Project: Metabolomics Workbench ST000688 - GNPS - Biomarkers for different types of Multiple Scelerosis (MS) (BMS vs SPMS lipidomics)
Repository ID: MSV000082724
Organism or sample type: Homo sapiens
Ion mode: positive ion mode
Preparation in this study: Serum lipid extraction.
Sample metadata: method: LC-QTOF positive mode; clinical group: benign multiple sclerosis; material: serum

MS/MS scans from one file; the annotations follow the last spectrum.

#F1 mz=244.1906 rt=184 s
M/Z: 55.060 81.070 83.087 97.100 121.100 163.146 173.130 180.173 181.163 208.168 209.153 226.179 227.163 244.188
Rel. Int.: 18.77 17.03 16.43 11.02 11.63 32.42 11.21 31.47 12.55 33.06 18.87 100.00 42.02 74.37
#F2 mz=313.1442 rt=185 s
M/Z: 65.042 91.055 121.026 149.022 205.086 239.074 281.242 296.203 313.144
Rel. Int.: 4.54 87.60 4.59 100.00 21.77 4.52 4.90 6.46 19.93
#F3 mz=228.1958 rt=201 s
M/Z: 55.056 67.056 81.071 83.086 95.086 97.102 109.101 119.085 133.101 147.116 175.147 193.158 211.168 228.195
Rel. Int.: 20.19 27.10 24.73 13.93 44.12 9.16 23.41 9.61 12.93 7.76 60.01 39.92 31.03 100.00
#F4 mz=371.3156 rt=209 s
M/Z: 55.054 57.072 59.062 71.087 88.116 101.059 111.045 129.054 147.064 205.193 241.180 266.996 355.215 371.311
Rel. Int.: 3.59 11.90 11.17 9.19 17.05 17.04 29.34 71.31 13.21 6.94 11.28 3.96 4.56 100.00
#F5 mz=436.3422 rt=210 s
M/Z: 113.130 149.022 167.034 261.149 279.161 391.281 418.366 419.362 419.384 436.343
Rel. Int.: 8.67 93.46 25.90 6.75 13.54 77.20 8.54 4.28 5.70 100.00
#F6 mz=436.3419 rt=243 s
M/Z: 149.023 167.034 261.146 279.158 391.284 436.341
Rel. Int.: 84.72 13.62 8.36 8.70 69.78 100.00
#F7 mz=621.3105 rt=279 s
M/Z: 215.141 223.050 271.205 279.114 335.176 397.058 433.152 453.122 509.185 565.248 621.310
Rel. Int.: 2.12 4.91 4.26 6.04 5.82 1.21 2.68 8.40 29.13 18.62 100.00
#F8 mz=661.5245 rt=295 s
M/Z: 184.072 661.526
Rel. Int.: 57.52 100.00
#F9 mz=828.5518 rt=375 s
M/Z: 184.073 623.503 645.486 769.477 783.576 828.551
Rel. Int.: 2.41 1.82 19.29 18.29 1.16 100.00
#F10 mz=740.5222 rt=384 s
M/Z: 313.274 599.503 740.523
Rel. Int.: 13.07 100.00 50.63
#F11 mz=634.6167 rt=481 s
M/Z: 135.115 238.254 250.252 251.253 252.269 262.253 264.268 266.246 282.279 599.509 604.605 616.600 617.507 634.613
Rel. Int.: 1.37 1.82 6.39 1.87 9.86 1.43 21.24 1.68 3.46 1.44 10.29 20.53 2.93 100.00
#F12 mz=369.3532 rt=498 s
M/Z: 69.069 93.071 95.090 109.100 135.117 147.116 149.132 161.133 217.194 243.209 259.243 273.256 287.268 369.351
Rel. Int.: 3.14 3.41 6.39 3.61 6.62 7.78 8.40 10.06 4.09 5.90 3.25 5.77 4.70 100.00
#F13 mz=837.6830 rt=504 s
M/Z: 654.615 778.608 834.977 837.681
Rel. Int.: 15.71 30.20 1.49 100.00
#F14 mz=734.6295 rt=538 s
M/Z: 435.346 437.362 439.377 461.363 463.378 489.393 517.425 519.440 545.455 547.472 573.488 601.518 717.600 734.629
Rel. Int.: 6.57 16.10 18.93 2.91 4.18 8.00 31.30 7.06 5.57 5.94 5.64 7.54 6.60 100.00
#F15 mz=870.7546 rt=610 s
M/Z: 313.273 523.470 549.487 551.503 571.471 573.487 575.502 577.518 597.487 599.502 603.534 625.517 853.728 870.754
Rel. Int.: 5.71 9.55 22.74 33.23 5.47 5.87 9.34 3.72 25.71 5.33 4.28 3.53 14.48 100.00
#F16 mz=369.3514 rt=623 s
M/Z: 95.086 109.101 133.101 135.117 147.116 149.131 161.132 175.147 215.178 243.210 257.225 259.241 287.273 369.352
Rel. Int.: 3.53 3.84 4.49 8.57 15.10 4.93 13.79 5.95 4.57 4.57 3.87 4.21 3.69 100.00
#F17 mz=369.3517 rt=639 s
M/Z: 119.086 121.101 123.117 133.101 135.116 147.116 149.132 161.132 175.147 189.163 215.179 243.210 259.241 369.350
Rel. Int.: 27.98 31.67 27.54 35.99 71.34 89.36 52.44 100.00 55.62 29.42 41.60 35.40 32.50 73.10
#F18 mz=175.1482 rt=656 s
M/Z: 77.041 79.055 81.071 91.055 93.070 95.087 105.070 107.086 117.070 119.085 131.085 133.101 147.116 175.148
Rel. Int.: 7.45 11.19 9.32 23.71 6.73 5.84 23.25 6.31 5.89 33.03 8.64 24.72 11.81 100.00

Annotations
F1 (244.1906): C13H26NO3+; most likely C13H25NO3 as [M+H]+. No structure assigned. Likely class: Fatty Acyls.
Peak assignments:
- 244.188 C13H26NO3+ precursor
- 227.163 C13H23O3+ (loss of NH3)
- 226.179 C13H24NO2+ (loss of H2O)
- 209.153 C13H21O2+ (loss of H2O + NH3)
- 208.168 C13H22NO+ (loss of 2 H2O)
- 180.173 C12H22N+ (loss of CH2O2 + H2O)
- 121.100 C9H13+
- 97.100 C7H13+
- 81.070 C6H9+
Possible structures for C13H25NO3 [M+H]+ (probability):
- 21% 13-amino-13-oxotridecanoic acid, NC(=O)CCCCCCCCCCCC(=O)O (in silico)
- 79% something else
F2 (313.1442): Benzyl butyl phthalate, CCCCOC(=O)c1ccccc1C(=O)OCc1ccccc1 or a close isomer (C19H20O4, [M+H]+). Likely class: Benzene and substituted derivatives. Confidence 0.94.
Peak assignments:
- 313.144 C19H21O4+ precursor
- 205.086 C12H13O3+
- 149.022 C8H5O3+
- 91.055 C7H7+
Possible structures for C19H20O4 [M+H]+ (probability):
- 41% Benzyl butyl phthalate, CCCCOC(=O)c1ccccc1C(=O)OCc1ccccc1
- 59% something else
F3 (228.1958): Ion formula C13H26NO2+; adduct and structure open. Likely class: Fatty Acyls.
Peak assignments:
- 228.195 C13H26NO2+ precursor
- 211.168 C13H23O2+ (loss of NH3)
- 193.158 C13H21O+ (loss of H2O + NH3)
- 175.147 C13H19+ (loss of 2 H2O + NH3)
- 147.116 C11H15+ (loss of C2H11NO2)
- 133.101 C10H13+ (loss of C3H13NO2)
- 119.085 C9H11+
- 109.101 C8H13+
- 97.102 C7H13+
- 95.086 C7H11+
- 83.086 C6H11+
F4 (371.3156): Level 3: C22H42O4 | [M+H]+ | Di(2-ethylhexyl) adipate or isomer | C(CCCC(=O)OCC(CC)CCCC)C(=O)OCC(CC)CCCC. Class: Fatty Acyls.
Peak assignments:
- 371.311 C22H43O4+ precursor
- 241.180 C14H25O3+
- 147.064 C6H11O4+
- 129.054 C6H9O3+
- 111.045 C6H7O2+
- 101.059 C5H9O2+
- 55.054 C4H7+
F5 (436.3422): C26H46NO4+; most likely C26H42O4 as [M+NH4]+. No structure assigned. Likely class: Benzene and substituted derivatives. Confidence 0.94.
Peak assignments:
- 436.343 C26H46NO4+ precursor
- 391.281 C24H39O4+ (loss of C2H7N)
- 167.034 C8H7O4+
- 149.022 C8H5O3+
F6 (436.3419): C26H46NO4+; most likely C26H42O4 as [M+NH4]+. No structure assigned. Likely class: Benzene and substituted derivatives.
Peak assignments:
- 436.341 C26H46NO4+ precursor
- 391.284 C24H39O4+ (loss of C2H7N)
- 279.158 C16H23O4+
- 167.034 C8H7O4+
- 149.023 C8H5O3+
F7 (621.3105): C33H51O7P2+; most likely C33H50O7P2 as [M+H]+. No structure assigned. Likely class: Benzene and substituted derivatives. Confidence 0.94.
Peak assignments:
- 621.310 C33H51O7P2+ precursor
- 565.248 C29H43O7P2+ (loss of C4H8)
- 509.185 C25H35O7P2+
- 453.122 C21H27O7P2+
- 433.152 C19H31O7P2+
- 397.058 C17H19O7P2+
- 279.114 C15H20O3P+
- 271.205 C19H27O+
- 215.141 C15H19O+
Possible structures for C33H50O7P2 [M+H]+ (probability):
- 30% CC(C)(C)c1ccc(OP2OCC3(CO2)COP(=O)(Oc2ccc(C(C)(C)C)cc2C(C)(C)C)OC3)c(C(C)(C)C)c1
- 4% CC(C)(C)c1ccc(OP2(=O)OCC3(CO2)COP(=O)(c2ccc(C(C)(C)C)cc2C(C)(C)C)OC3)c(C(C)(C)C)c1 (in silico)
- 66% something else
F8 (661.5245): C36H74N2O6P+; most likely C36H73N2O6P as [M+H]+. No structure assigned. Likely class: Sphingolipids. Confidence 0.99.
Peak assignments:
- 661.526 C36H74N2O6P+ precursor
- 184.072 C5H15NO4P+
F9 (828.5518): C46H80NNaO8P+; most likely C46H80NO8P as [M+Na]+. No structure assigned. Likely class: Glycerophospholipids. Confidence 0.92.
Peak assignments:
- 828.551 C46H80NNaO8P+ precursor
- 769.477 C43H71NaO8P+ (loss of C3H9N)
F10 (740.5222): Ion formula C41H75NO8P+; adduct and structure open. Likely class: Glycerophospholipids. Confidence 1.00.
Peak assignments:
- 740.523 C41H75NO8P+ precursor
- 599.503 C39H67O4+
- 313.274 C19H37O3+
F11 (634.6167): Ion formula C41H80NO3+; adduct and structure open. Likely class: Sphingolipids. Confidence 1.00.
Peak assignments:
- 634.613 C41H80NO3+ precursor
- 616.600 C41H78NO2+ (loss of H2O)
- 604.605 C40H78NO2+ (loss of CH2O)
- 282.279 C18H36NO+
- 266.246 C17H32NO+
- 264.268 C18H34N+
- 262.253 C18H32N+
- 252.269 C17H34N+
- 250.252 C17H32N+
- 238.254 C16H32N+
F12 (369.3532): Ion formula probably C27H45+. Likely class: Steroids and steroid derivatives.
Peak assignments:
- 369.351 C27H45+ precursor
- 273.256 C20H33+ (loss of C7H12)
- 259.243 C19H31+
- 243.209 C18H27+
- 217.194 C16H25+
- 161.133 C12H17+
- 149.132 C11H17+
- 147.116 C11H15+
- 135.117 C10H15+
- 109.100 C8H13+
- 93.071 C7H9+
- 69.069 C5H9+
F13 (837.6830): [M+Na]+ of SM 42:1;O2, C47H95N2O6P. Confidence 0.94.
Peak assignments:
- 837.681 C47H95N2NaO6P+ precursor
- 778.608 C44H86NNaO6P+ (loss of C3H9N)
F14 (734.6295): Lipid: TG 42:3 (C45H80O6, [M+NH4]+). Only the total of carbons and double bonds is known.
Peak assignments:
- 734.629 C45H84NO6+ precursor
- 717.600 C45H81O6+ (loss of NH3)
- 601.518 C39H69O4+
- 573.488 C37H65O4+
- 547.472 C35H63O4+
- 545.455 C35H61O4+
- 519.440 C33H59O4+
- 517.425 C33H57O4+
- 489.393 C31H53O4+
- 463.378 C29H51O4+
- 461.363 C29H49O4+
- 439.377 C27H51O4+
- 437.362 C27H49O4+
- 435.346 C27H47O4+
F15 (870.7546): triacylglycerol; TG 52:5; C55H96O6; [M+NH4]+.
Peak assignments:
- 870.754 C55H100NO6+ precursor
- 853.728 C55H97O6+ (loss of NH3)
- 625.517 C41H69O4+
- 603.534 C39H71O4+
- 599.502 C39H67O4+
- 597.487 C39H65O4+
- 577.518 C37H69O4+
- 575.502 C37H67O4+
- 573.487 C37H65O4+
- 571.471 C37H63O4+
- 551.503 C35H67O4+
- 549.487 C35H65O4+
- 523.470 C33H63O4+
- 313.273 C19H37O3+
F16 (369.3514): Ion formula C27H45+; adduct and structure open. Likely class: Steroids and steroid derivatives. Confidence 1.00.
Peak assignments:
- 369.352 C27H45+ precursor
- 287.273 C21H35+ (loss of C6H10)
- 259.241 C19H31+
- 257.225 C19H29+
- 243.210 C18H27+
- 215.178 C16H23+
- 175.147 C13H19+
- 161.132 C12H17+
- 149.131 C11H17+
- 147.116 C11H15+
- 135.117 C10H15+
- 133.101 C10H13+
- 109.101 C8H13+
- 95.086 C7H11+
F17 (369.3517): Ion formula C27H45+; adduct and structure open. Likely class: Steroids and steroid derivatives.
Peak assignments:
- 369.350 C27H45+ precursor
- 259.241 C19H31+
- 243.210 C18H27+
- 215.179 C16H23+
- 189.163 C14H21+
- 175.147 C13H19+
- 161.132 C12H17+
- 149.132 C11H17+
- 147.116 C11H15+
- 135.116 C10H15+
- 133.101 C10H13+
- 123.117 C9H15+
- 121.101 C9H13+
- 119.086 C9H11+
F18 (175.1482): Ion formula C13H19+; adduct and structure open. Confidence 1.00.
Peak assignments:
- 175.148 C13H19+ precursor
- 147.116 C11H15+ (loss of C2H4)
- 133.101 C10H13+ (loss of C3H6)
- 131.085 C10H11+ (loss of C3H8)
- 119.085 C9H11+ (loss of C4H8)
- 117.070 C9H9+ (loss of C4H10)
- 107.086 C8H11+ (loss of C5H8)
- 105.070 C8H9+ (loss of C5H10)
- 93.070 C7H9+ (loss of C6H10)
- 91.055 C7H7+ (loss of C6H12)
